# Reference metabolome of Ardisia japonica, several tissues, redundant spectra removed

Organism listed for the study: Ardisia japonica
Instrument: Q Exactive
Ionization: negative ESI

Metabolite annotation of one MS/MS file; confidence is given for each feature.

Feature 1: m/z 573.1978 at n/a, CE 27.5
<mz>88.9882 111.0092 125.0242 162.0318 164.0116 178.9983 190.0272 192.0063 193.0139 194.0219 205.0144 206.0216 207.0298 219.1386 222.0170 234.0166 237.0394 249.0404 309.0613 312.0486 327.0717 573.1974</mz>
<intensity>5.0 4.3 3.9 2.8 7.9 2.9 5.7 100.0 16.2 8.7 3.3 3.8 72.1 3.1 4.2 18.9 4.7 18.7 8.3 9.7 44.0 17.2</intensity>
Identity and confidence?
Likely formula C29H34O12 ([M-H]-, ion C29H33O12-). (p = 0.97).
Annotated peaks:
  m/z 573.1974 C29H33O12- precursor
  m/z 327.0717 C14H15O9-
  m/z 309.0613 C14H13O8-
  m/z 249.0404 C12H9O6-
  m/z 234.0166 C11H6O6-•
  m/z 207.0298 C10H7O5-
  m/z 193.0139 C9H5O5-
  m/z 111.0092 C5H3O3-
  m/z 88.9882 C2HO4-

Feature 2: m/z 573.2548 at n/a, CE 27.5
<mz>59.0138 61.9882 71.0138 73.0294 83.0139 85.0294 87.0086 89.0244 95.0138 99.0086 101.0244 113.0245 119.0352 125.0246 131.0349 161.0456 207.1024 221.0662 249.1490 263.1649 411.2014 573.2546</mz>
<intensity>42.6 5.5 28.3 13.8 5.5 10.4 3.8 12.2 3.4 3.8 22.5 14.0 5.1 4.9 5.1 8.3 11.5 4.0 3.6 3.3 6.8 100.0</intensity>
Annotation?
Ion formula C27H41O13-; adduct and structure open. (p = 1.00).
Annotated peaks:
  m/z 573.2546 C27H41O13- precursor
  m/z 411.2014 C21H31O8-
  m/z 263.1649 C16H23O3-
  m/z 249.1490 C15H21O3-
  m/z 221.0662 C8H13O7-
  m/z 207.1024 C12H15O3-
  m/z 161.0456 C6H9O5-
  m/z 131.0349 C5H7O4-
  m/z 125.0246 C6H5O3-
  m/z 119.0352 C4H7O4-
  m/z 113.0245 C5H5O3-
  m/z 101.0244 C4H5O3-
  m/z 99.0086 C4H3O3-
  m/z 95.0138 C5H3O2-
  m/z 89.0244 C3H5O3-
  m/z 87.0086 C3H3O3-
  m/z 85.0294 C4H5O2-
  m/z 83.0139 C4H3O2-
  m/z 73.0294 C3H5O2-
  m/z 71.0138 C3H3O2-
  m/z 59.0138 C2H3O2-

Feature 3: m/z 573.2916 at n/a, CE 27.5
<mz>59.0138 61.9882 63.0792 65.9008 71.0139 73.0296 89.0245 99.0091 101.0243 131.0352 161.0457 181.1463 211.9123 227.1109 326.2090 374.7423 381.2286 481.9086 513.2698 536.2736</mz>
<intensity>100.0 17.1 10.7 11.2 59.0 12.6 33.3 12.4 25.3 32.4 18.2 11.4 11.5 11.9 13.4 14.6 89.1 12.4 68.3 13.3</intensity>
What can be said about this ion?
Ion formula C28H45O12-; adduct and structure open. Class: Prenol lipids. (p = 0.98).
Annotated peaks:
  m/z 513.2698 C26H41O10- (loss of C2H4O2)
  m/z 381.2286 C21H33O6-
  m/z 326.2090 C18H30O5-•
  m/z 161.0457 C6H9O5-
  m/z 131.0352 C5H7O4-
  m/z 101.0243 C4H5O3-
  m/z 99.0091 C4H3O3-
  m/z 89.0245 C3H5O3-
  m/z 73.0296 C3H5O2-
  m/z 71.0139 C3H3O2-
  m/z 59.0138 C2H3O2-

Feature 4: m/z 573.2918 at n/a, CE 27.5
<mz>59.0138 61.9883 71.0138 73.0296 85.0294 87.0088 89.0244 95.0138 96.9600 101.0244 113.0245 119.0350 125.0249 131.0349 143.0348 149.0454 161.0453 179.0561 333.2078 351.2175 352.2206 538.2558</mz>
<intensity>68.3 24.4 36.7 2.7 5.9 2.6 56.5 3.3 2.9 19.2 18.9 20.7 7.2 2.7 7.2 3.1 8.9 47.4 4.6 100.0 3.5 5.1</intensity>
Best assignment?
Ion formula C28H45O12-; adduct and structure open. (p = 0.99).
Annotated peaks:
  m/z 351.2175 C20H31O5-
  m/z 333.2078 C20H29O4-
  m/z 179.0561 C6H11O6-
  m/z 161.0453 C6H9O5-
  m/z 143.0348 C6H7O4-
  m/z 125.0249 C6H5O3-
  m/z 119.0350 C4H7O4-
  m/z 113.0245 C5H5O3-
  m/z 101.0244 C4H5O3-
  m/z 89.0244 C3H5O3-
  m/z 85.0294 C4H5O2-
  m/z 71.0138 C3H3O2-
  m/z 59.0138 C2H3O2-

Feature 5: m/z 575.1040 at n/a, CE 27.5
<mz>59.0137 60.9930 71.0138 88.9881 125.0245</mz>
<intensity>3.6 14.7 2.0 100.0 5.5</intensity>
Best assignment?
Tentative composition C26H23O15-. (p = 0.73).
Annotated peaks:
  m/z 125.0245 C6H5O3-
  m/z 88.9881 C2HO4-
  m/z 60.9930 CHO3-

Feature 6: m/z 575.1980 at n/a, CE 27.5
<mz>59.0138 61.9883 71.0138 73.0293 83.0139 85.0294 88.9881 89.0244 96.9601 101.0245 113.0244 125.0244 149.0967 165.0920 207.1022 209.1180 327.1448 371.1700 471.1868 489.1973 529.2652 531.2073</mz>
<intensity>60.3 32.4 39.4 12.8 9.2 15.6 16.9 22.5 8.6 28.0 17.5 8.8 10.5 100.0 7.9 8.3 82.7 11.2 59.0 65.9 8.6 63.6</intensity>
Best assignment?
Ion formula C25H35O15-; adduct and structure open. (p = 1.00).
Annotated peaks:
  m/z 531.2073 C24H35O13- (loss of CO2)
  m/z 489.1973 C22H33O12- (loss of C3H2O3)
  m/z 471.1868 C22H31O11-
  m/z 327.1448 C16H23O7-
  m/z 209.1180 C12H17O3-
  m/z 207.1022 C12H15O3-
  m/z 165.0920 C10H13O2-
  m/z 149.0967 C10H13O-
  m/z 125.0244 C6H5O3-
  m/z 113.0244 C5H5O3-
  m/z 101.0245 C4H5O3-
  m/z 89.0244 C3H5O3-
  m/z 88.9881 C2HO4-
  m/z 85.0294 C4H5O2-
  m/z 83.0139 C4H3O2-
  m/z 73.0293 C3H5O2-
  m/z 71.0138 C3H3O2-
  m/z 59.0138 C2H3O2-

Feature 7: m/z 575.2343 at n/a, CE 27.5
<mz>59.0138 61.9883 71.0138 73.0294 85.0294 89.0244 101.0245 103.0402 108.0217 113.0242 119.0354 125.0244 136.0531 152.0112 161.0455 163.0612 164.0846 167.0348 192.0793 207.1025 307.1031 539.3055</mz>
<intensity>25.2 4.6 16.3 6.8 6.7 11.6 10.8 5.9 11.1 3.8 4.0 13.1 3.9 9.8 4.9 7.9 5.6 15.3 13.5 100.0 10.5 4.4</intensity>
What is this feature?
Tentative composition C26H39O14-. (p = 0.84).
Annotated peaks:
  m/z 307.1031 C12H19O9-
  m/z 207.1025 C12H15O3-
  m/z 192.0793 C11H12O3-•
  m/z 167.0348 C8H7O4-
  m/z 163.0612 C6H11O5-
  m/z 161.0455 C6H9O5-
  m/z 125.0244 C6H5O3-
  m/z 119.0354 C4H7O4-
  m/z 108.0217 C6H4O2-•
  m/z 103.0402 C4H7O3-
  m/z 101.0245 C4H5O3-
  m/z 89.0244 C3H5O3-
  m/z 85.0294 C4H5O2-
  m/z 73.0294 C3H5O2-
  m/z 71.0138 C3H3O2-
  m/z 59.0138 C2H3O2-

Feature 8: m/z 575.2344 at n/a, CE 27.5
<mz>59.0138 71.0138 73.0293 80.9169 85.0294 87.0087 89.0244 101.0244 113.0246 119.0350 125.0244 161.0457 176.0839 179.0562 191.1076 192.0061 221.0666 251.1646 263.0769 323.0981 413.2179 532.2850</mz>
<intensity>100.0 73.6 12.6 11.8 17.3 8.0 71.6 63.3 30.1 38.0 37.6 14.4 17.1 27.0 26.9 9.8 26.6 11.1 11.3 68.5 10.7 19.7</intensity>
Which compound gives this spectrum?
Ion formula C26H39O14-; adduct and structure open. (p = 0.97).
Annotated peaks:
  m/z 413.2179 C21H33O8-
  m/z 323.0981 C12H19O10-
  m/z 263.0769 C10H15O8-
  m/z 251.1646 C15H23O3-
  m/z 221.0666 C8H13O7-
  m/z 191.1076 C12H15O2-
  m/z 179.0562 C6H11O6-
  m/z 176.0839 C11H12O2-•
  m/z 161.0457 C6H9O5-
  m/z 125.0244 C6H5O3-
  m/z 119.0350 C4H7O4-
  m/z 113.0246 C5H5O3-
  m/z 101.0244 C4H5O3-
  m/z 89.0244 C3H5O3-
  m/z 87.0087 C3H3O3-
  m/z 85.0294 C4H5O2-
  m/z 73.0293 C3H5O2-
  m/z 71.0138 C3H3O2-
  m/z 59.0138 C2H3O2-

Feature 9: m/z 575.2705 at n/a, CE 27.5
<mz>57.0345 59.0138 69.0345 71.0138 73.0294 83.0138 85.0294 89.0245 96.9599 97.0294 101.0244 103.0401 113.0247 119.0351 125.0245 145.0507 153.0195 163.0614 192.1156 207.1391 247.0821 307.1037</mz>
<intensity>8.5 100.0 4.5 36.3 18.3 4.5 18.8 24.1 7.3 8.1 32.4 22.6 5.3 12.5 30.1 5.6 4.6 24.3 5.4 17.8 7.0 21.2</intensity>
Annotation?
Ion formula C27H43O13-; adduct and structure open. (p = 0.93).
Annotated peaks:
  m/z 307.1037 C12H19O9-
  m/z 247.0821 C10H15O7-
  m/z 207.1391 C13H19O2-
  m/z 163.0614 C6H11O5-
  m/z 153.0195 C7H5O4-
  m/z 145.0507 C6H9O4-
  m/z 125.0245 C6H5O3-
  m/z 119.0351 C4H7O4-
  m/z 113.0247 C5H5O3-
  m/z 103.0401 C4H7O3-
  m/z 101.0244 C4H5O3-
  m/z 97.0294 C5H5O2-
  m/z 89.0245 C3H5O3-
  m/z 85.0294 C4H5O2-
  m/z 83.0138 C4H3O2-
  m/z 73.0294 C3H5O2-
  m/z 71.0138 C3H3O2-
  m/z 69.0345 C4H5O-
  m/z 59.0138 C2H3O2-
  m/z 57.0345 C3H5O-

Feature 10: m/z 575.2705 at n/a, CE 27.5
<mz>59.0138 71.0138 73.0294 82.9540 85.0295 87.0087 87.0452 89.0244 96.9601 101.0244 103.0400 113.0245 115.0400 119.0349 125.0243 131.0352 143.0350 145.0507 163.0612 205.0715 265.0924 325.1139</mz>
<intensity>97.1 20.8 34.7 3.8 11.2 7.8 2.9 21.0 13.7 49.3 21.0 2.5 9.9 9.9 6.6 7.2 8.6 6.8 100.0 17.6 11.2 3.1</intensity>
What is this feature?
Ion formula C27H43O13-; adduct and structure open. (p = 0.93).
Annotated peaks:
  m/z 265.0924 C10H17O8-
  m/z 205.0715 C8H13O6-
  m/z 163.0612 C6H11O5-
  m/z 145.0507 C6H9O4-
  m/z 143.0350 C6H7O4-
  m/z 131.0352 C5H7O4-
  m/z 125.0243 C6H5O3-
  m/z 119.0349 C4H7O4-
  m/z 115.0400 C5H7O3-
  m/z 103.0400 C4H7O3-
  m/z 101.0244 C4H5O3-
  m/z 89.0244 C3H5O3-
  m/z 87.0087 C3H3O3-
  m/z 85.0295 C4H5O2-
  m/z 73.0294 C3H5O2-
  m/z 71.0138 C3H3O2-
  m/z 59.0138 C2H3O2-

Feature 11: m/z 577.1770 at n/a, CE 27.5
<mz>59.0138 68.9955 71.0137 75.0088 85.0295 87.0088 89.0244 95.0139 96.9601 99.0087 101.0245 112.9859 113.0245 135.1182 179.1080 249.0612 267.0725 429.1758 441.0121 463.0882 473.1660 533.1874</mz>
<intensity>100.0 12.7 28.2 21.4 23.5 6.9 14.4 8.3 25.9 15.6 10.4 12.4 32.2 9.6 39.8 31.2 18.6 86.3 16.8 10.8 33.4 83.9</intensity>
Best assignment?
Ion formula C24H33O16-; adduct and structure open. (p = 0.93).
Annotated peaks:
  m/z 533.1874 C23H33O14- (loss of CO2)
  m/z 473.1660 C21H29O12-
  m/z 463.0882 C21H19O12-
  m/z 429.1758 C20H29O10-
  m/z 267.0725 C9H15O9-
  m/z 249.0612 C9H13O8-
  m/z 179.1080 C11H15O2-
  m/z 135.1182 C10H15-
  m/z 113.0245 C5H5O3-
  m/z 101.0245 C4H5O3-
  m/z 99.0087 C4H3O3-
  m/z 95.0139 C5H3O2-
  m/z 89.0244 C3H5O3-
  m/z 87.0088 C3H3O3-
  m/z 85.0295 C4H5O2-
  m/z 75.0088 C2H3O3-
  m/z 71.0137 C3H3O2-
  m/z 59.0138 C2H3O2-

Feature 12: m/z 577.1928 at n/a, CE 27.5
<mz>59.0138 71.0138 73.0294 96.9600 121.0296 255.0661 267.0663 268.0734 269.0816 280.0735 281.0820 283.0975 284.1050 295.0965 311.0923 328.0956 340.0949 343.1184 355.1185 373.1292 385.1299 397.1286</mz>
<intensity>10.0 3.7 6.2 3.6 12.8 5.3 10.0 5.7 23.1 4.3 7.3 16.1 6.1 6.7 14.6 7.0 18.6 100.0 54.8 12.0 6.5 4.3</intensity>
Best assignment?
Likely formula C28H34O13 ([M-H]-, ion C28H33O13-). (p = 0.94).
Annotated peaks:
  m/z 397.1286 C22H21O7-
  m/z 385.1299 C21H21O7-
  m/z 373.1292 C20H21O7-
  m/z 355.1185 C20H19O6-
  m/z 343.1184 C19H19O6-
  m/z 340.0949 C19H16O6-•
  m/z 311.0923 C18H15O5-
  m/z 283.0975 C17H15O4-
  m/z 281.0820 C17H13O4-
  m/z 269.0816 C16H13O4-
  m/z 267.0663 C16H11O4-
  m/z 255.0661 C15H11O4-
  m/z 121.0296 C7H5O2-
  m/z 73.0294 C3H5O2-
  m/z 59.0138 C2H3O2-

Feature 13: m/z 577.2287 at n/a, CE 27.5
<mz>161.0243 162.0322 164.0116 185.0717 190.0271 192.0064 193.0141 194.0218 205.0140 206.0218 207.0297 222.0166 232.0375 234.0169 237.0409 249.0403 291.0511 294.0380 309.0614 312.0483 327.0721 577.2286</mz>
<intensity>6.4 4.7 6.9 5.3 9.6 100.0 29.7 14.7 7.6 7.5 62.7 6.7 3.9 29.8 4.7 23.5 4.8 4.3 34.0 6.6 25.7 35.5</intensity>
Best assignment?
Tentative composition C29H37O12-. (p = 0.64).
Annotated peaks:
  m/z 577.2286 C29H37O12- precursor
  m/z 327.0721 C14H15O9-
  m/z 309.0614 C14H13O8-
  m/z 291.0511 C14H11O7-
  m/z 249.0403 C12H9O6-
  m/z 237.0409 C11H9O6-
  m/z 234.0169 C11H6O6-•
  m/z 207.0297 C10H7O5-
  m/z 194.0218 C9H6O5-•
  m/z 193.0141 C9H5O5-
  m/z 161.0243 C9H5O3-

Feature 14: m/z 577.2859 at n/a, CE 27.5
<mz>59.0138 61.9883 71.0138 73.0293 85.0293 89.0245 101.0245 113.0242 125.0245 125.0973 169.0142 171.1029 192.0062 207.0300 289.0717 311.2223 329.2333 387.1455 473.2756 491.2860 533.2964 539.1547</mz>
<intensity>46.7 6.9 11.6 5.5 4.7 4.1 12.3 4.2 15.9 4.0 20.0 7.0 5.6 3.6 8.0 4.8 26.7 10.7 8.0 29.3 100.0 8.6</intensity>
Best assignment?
Ion formula C27H45O13-; adduct and structure open. (p = 0.99).
Annotated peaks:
  m/z 533.2964 C26H45O11- (loss of CO2)
  m/z 491.2860 C24H43O10- (loss of C3H2O3)
  m/z 473.2756 C24H41O9-
  m/z 329.2333 C18H33O5-
  m/z 311.2223 C18H31O4-
  m/z 289.0717 C15H13O6-
  m/z 171.1029 C9H15O3-
  m/z 169.0142 C7H5O5-
  m/z 125.0973 C8H13O-
  m/z 125.0245 C6H5O3-
  m/z 113.0242 C5H5O3-
  m/z 101.0245 C4H5O3-
  m/z 89.0245 C3H5O3-
  m/z 85.0293 C4H5O2-
  m/z 73.0293 C3H5O2-
  m/z 71.0138 C3H3O2-
  m/z 59.0138 C2H3O2-

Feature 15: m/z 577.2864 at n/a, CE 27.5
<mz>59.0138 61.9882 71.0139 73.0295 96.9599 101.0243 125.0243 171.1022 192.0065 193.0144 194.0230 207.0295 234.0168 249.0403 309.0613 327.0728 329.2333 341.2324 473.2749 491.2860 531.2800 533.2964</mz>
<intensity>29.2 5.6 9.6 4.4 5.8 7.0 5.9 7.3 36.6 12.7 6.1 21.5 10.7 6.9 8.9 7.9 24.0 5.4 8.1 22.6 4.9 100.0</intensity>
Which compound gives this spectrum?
Likely formula C27H46O13 ([M-H]-, ion C27H45O13-). (p = 0.90).
Annotated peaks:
  m/z 533.2964 C26H45O11- (loss of CO2)
  m/z 531.2800 C26H43O11- (loss of CH2O2)
  m/z 491.2860 C24H43O10- (loss of C3H2O3)
  m/z 473.2749 C24H41O9-
  m/z 341.2324 C19H33O5-
  m/z 329.2333 C18H33O5-
  m/z 309.0613 C14H13O8-
  m/z 249.0403 C12H9O6-
  m/z 234.0168 C11H6O6-•
  m/z 207.0295 C10H7O5-
  m/z 193.0144 C9H5O5-
  m/z 171.1022 C9H15O3-
  m/z 125.0243 C6H5O3-
  m/z 101.0243 C4H5O3-
  m/z 73.0295 C3H5O2-
  m/z 71.0139 C3H3O2-
  m/z 59.0138 C2H3O2-

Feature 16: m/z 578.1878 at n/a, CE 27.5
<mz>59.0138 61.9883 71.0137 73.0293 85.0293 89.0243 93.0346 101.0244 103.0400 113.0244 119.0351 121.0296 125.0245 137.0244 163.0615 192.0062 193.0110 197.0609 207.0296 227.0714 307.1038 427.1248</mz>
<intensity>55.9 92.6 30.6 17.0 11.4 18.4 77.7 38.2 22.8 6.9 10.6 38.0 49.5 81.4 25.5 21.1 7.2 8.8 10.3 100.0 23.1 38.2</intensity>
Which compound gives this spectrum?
Tentative composition C27H32NO13-. (p = 0.81).
Annotated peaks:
  m/z 427.1248 C19H23O11-
  m/z 307.1038 C12H19O9-
  m/z 227.0714 C14H11O3-
  m/z 207.0296 C10H7O5-
  m/z 197.0609 C13H9O2-
  m/z 163.0615 C6H11O5-
  m/z 137.0244 C7H5O3-
  m/z 125.0245 C6H5O3-
  m/z 121.0296 C7H5O2-
  m/z 119.0351 C4H7O4-
  m/z 113.0244 C5H5O3-
  m/z 103.0400 C4H7O3-
  m/z 101.0244 C4H5O3-
  m/z 93.0346 C6H5O-
  m/z 89.0243 C3H5O3-
  m/z 85.0293 C4H5O2-
  m/z 73.0293 C3H5O2-
  m/z 71.0137 C3H3O2-
  m/z 59.0138 C2H3O2-

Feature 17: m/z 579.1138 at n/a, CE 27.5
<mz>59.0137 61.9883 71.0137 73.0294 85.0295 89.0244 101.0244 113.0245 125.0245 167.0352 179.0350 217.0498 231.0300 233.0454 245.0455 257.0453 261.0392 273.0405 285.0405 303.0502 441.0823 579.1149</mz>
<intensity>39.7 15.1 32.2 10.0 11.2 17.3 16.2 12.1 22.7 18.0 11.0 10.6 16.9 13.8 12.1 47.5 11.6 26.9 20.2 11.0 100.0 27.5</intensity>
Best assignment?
Ion formula C29H23O13-; adduct and structure open. (p = 1.00).
Annotated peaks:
  m/z 579.1149 C29H23O13- precursor
  m/z 441.0823 C22H17O10-
  m/z 303.0502 C15H11O7-
  m/z 285.0405 C15H9O6-
  m/z 273.0405 C14H9O6-
  m/z 257.0453 C14H9O5-
  m/z 245.0455 C13H9O5-
  m/z 233.0454 C12H9O5-
  m/z 231.0300 C12H7O5-
  m/z 217.0498 C12H9O4-
  m/z 179.0350 C9H7O4-
  m/z 167.0352 C8H7O4-
  m/z 125.0245 C6H5O3-
  m/z 113.0245 C5H5O3-
  m/z 101.0244 C4H5O3-
  m/z 89.0244 C3H5O3-
  m/z 85.0295 C4H5O2-
  m/z 73.0294 C3H5O2-
  m/z 71.0137 C3H3O2-
  m/z 59.0137 C2H3O2-

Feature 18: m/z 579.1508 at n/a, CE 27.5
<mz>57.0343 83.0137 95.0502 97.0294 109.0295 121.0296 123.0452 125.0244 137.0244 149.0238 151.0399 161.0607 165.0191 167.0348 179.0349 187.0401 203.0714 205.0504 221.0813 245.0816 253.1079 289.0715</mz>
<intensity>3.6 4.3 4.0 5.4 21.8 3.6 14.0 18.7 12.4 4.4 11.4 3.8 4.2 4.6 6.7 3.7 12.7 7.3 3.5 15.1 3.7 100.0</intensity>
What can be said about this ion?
Ion formula C30H27O12-; adduct and structure open. (p = 1.00).
Annotated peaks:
  m/z 289.0715 C15H13O6-
  m/z 245.0816 C14H13O4-
  m/z 205.0504 C11H9O4-
  m/z 203.0714 C12H11O3-
  m/z 179.0349 C9H7O4-
  m/z 167.0348 C8H7O4-
  m/z 165.0191 C8H5O4-
  m/z 151.0399 C8H7O3-
  m/z 149.0238 C8H5O3-
  m/z 137.0244 C7H5O3-
  m/z 125.0244 C6H5O3-
  m/z 123.0452 C7H7O2-
  m/z 109.0295 C6H5O2-
  m/z 97.0294 C5H5O2-
  m/z 95.0502 C6H7O-
  m/z 83.0137 C4H3O2-

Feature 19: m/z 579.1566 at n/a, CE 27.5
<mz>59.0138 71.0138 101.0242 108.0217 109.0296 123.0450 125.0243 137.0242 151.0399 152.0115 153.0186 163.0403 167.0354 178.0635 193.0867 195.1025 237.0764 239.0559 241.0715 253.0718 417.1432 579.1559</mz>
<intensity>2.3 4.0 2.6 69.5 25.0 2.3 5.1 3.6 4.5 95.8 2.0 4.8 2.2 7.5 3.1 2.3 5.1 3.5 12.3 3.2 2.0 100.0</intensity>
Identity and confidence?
Likely formula C23H32O17 ([M-H]-, ion C23H31O17-). (p = 0.96).
Annotated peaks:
  m/z 579.1559 C23H31O17- precursor
  m/z 241.0715 C11H13O6-
  m/z 237.0764 C12H13O5-
  m/z 163.0403 C9H7O3-
  m/z 152.0115 C7H4O4-•
  m/z 151.0399 C8H7O3-
  m/z 125.0243 C6H5O3-
  m/z 109.0296 C6H5O2-
  m/z 108.0217 C6H4O2-•
  m/z 71.0138 C3H3O2-

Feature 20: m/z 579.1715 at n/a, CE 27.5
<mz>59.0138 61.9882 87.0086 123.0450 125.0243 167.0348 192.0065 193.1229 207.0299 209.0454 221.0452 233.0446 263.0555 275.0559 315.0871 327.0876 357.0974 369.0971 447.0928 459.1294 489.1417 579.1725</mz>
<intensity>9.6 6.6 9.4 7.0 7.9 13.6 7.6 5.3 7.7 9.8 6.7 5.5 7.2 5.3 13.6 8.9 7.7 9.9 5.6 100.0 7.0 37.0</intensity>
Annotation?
Likely formula C27H32O14 ([M-H]-, ion C27H31O14-). (p = 0.99).
Annotated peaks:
  m/z 579.1725 C27H31O14- precursor
  m/z 489.1417 C24H25O11- (loss of C3H6O3)
  m/z 459.1294 C23H23O10-
  m/z 447.0928 C21H19O11-
  m/z 369.0971 C20H17O7-
  m/z 357.0974 C19H17O7-
  m/z 327.0876 C18H15O6-
  m/z 315.0871 C17H15O6-
  m/z 275.0559 C14H11O6-
  m/z 263.0555 C13H11O6-
  m/z 221.0452 C11H9O5-
  m/z 209.0454 C10H9O5-
  m/z 207.0299 C10H7O5-
  m/z 193.1229 C12H17O2-
  m/z 167.0348 C8H7O4-
  m/z 125.0243 C6H5O3-
  m/z 123.0450 C7H7O2-
  m/z 87.0086 C3H3O3-
  m/z 59.0138 C2H3O2-

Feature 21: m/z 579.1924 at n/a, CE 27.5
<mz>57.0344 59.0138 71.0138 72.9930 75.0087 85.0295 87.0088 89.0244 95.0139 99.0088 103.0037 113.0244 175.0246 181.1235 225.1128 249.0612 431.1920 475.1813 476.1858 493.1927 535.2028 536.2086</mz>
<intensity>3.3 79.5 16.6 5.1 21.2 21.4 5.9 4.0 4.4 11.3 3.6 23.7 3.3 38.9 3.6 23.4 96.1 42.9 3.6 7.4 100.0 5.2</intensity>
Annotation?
Ion formula C24H35O16-; adduct and structure open. (p = 0.99).
Annotated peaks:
  m/z 535.2028 C23H35O14- (loss of CO2)
  m/z 493.1927 C21H33O13- (loss of C3H2O3)
  m/z 475.1813 C21H31O12-
  m/z 431.1920 C20H31O10-
  m/z 249.0612 C9H13O8-
  m/z 181.1235 C11H17O2-
  m/z 113.0244 C5H5O3-
  m/z 99.0088 C4H3O3-
  m/z 95.0139 C5H3O2-
  m/z 89.0244 C3H5O3-
  m/z 87.0088 C3H3O3-
  m/z 85.0295 C4H5O2-
  m/z 75.0087 C2H3O3-
  m/z 72.9930 C2HO3-
  m/z 71.0138 C3H3O2-
  m/z 59.0138 C2H3O2-

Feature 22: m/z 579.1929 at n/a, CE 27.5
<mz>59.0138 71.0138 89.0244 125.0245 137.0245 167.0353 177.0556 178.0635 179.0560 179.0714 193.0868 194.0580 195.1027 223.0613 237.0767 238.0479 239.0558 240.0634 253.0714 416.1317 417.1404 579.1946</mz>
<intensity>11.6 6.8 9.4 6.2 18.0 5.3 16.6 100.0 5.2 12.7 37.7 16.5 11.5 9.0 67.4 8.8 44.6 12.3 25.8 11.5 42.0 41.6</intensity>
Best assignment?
Ion formula C24H35O16-; adduct and structure open. (p = 0.91).
Annotated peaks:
  m/z 579.1946 C24H35O16- precursor
  m/z 417.1404 C18H25O11-
  m/z 416.1317 C18H24O11-•
  m/z 253.0714 C12H13O6-
  m/z 240.0634 C11H12O6-•
  m/z 239.0558 C11H11O6-
  m/z 237.0767 C12H13O5-
  m/z 223.0613 C11H11O5-
  m/z 195.1027 C11H15O3-
  m/z 194.0580 C10H10O4-•
  m/z 193.0868 C11H13O3-
  m/z 179.0714 C10H11O3-
  m/z 179.0560 C6H11O6-
  m/z 178.0635 C10H10O3-•
  m/z 177.0556 C10H9O3-
  m/z 167.0353 C8H7O4-
  m/z 137.0245 C7H5O3-
  m/z 125.0245 C6H5O3-
  m/z 89.0244 C3H5O3-
  m/z 71.0138 C3H3O2-
  m/z 59.0138 C2H3O2-

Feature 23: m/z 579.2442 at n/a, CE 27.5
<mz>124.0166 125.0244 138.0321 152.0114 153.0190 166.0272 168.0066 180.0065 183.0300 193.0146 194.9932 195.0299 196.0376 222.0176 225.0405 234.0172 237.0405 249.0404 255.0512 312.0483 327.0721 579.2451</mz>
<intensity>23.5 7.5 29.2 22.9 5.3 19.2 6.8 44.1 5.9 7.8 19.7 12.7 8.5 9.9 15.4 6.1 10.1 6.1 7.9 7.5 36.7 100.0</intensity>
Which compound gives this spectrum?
Ion formula C29H39O12-; adduct and structure open. (p = 0.90).
Annotated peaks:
  m/z 579.2451 C29H39O12- precursor
  m/z 327.0721 C14H15O9-
  m/z 312.0483 C13H12O9-•
  m/z 255.0512 C11H11O7-
  m/z 249.0404 C12H9O6-
  m/z 237.0405 C11H9O6-
  m/z 234.0172 C11H6O6-•
  m/z 225.0405 C10H9O6-
  m/z 222.0176 C10H6O6-•
  m/z 196.0376 C9H8O5-•
  m/z 195.0299 C9H7O5-
  m/z 193.0146 C9H5O5-
  m/z 183.0300 C8H7O5-
  m/z 168.0066 C7H4O5-•
  m/z 166.0272 C8H6O4-•
  m/z 153.0190 C7H5O4-
  m/z 152.0114 C7H4O4-•
  m/z 138.0321 C7H6O3-•
  m/z 125.0244 C6H5O3-
  m/z 124.0166 C6H4O3-•

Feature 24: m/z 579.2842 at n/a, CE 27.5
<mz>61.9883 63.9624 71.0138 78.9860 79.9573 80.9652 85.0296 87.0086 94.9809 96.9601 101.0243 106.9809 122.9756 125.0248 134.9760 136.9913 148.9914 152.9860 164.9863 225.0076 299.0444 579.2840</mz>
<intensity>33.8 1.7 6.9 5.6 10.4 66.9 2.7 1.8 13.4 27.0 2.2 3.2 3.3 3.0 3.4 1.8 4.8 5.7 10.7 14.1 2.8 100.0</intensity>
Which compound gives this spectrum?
Ion formula C27H47O11S-; adduct and structure open. (p = 0.99).
Annotated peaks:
  m/z 579.2840 C27H47O11S- precursor
  m/z 299.0444 C9H15O9S-
  m/z 225.0076 C6H9O7S-
  m/z 164.9863 C4H5O5S-
  m/z 152.9860 C3H5O5S-
  m/z 148.9914 C4H5O4S-
  m/z 134.9760 C3H3O4S-
  m/z 125.0248 C6H5O3-
  m/z 122.9756 C2H3O4S-
  m/z 106.9809 C2H3O3S-
  m/z 96.9601 HO4S-
  m/z 94.9809 CH3O3S-
  m/z 85.0296 C4H5O2-
  m/z 80.9652 HO3S-
  m/z 78.9860 CH3O2S-
  m/z 71.0138 C3H3O2-

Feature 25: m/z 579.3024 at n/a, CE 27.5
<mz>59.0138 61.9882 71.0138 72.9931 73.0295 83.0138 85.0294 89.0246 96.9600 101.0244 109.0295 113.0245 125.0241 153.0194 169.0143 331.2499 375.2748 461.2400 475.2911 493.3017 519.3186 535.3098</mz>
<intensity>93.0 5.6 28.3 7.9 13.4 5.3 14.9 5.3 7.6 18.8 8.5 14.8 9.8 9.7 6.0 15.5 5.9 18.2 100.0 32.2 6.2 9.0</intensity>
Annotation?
Tentative composition C27H47O13-. (p = 0.78).
Annotated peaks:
  m/z 493.3017 C24H45O10- (loss of C3H2O3)
  m/z 475.2911 C24H43O9-
  m/z 461.2400 C22H37O10-
  m/z 375.2748 C20H39O6-
  m/z 331.2499 C18H35O5-
  m/z 169.0143 C7H5O5-
  m/z 153.0194 C7H5O4-
  m/z 125.0241 C6H5O3-
  m/z 113.0245 C5H5O3-
  m/z 109.0295 C6H5O2-
  m/z 101.0244 C4H5O3-
  m/z 89.0246 C3H5O3-
  m/z 85.0294 C4H5O2-
  m/z 83.0138 C4H3O2-
  m/z 73.0295 C3H5O2-
  m/z 72.9931 C2HO3-
  m/z 71.0138 C3H3O2-
  m/z 59.0138 C2H3O2-
